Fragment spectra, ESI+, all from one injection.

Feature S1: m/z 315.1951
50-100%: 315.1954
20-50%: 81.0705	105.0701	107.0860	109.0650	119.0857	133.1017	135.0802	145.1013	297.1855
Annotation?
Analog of norethindrone (C#CC1(O)CCC2C3CC=C4CC(=O)CCC4C3CCC21C); mass difference +15.9949, +O. Likely C20H26O3, observed as [M+H]+. The link is tentative. Elutes at 8.8 min.
Assigned peaks: m/z 315.1954 C20H27O3+ precursor; m/z 297.1855 C20H25O2+ (H2O lost); m/z 145.1013 C11H13+; m/z 135.0802 C9H11O+; m/z 133.1017 C10H13+; m/z 119.0857 C9H11+; m/z 109.0650 C7H9O+; m/z 107.0860 C8H11+; m/z 105.0701 C8H9+; m/z 81.0705 C6H9+

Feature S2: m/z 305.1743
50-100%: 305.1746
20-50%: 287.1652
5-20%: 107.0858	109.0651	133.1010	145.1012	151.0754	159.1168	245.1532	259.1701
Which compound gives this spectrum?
The ion is C18H25O4+. Elutes at 8.8 min.
Assigned peaks: m/z 305.1746 C18H25O4+ precursor; m/z 287.1652 C18H23O3+ (H2O lost); m/z 259.1701 C17H23O2+ (CH2O2 lost); m/z 245.1532 C16H21O2+ (C2H4O2 lost); m/z 159.1168 C12H15+; m/z 151.0754 C9H11O2+; m/z 145.1012 C11H13+; m/z 133.1010 C10H13+; m/z 109.0651 C7H9O+; m/z 107.0858 C8H11+

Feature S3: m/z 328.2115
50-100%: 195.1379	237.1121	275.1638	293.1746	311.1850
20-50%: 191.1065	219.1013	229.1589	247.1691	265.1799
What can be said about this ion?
Ion C17H30NO5+, likely [M+NH4]+ of C17H26O5; structure open. Elutes at 8.8 min.
Assigned peaks: m/z 293.1746 C17H25O4+ (H2O + NH3 lost); m/z 265.1799 C16H25O3+ (CH5NO2 lost); m/z 247.1691 C16H23O2+ (CH7NO3 lost); m/z 229.1589 C16H21O+ (CH9NO4 lost); m/z 195.1379 C12H19O2+

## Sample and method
Source given for the study: environmental samples
Instrument: Q Exactive
Preparation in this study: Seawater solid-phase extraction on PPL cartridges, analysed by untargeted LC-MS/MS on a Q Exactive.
Material: coastal sea water DOM
Extract: PPL solid-phase extraction
Study: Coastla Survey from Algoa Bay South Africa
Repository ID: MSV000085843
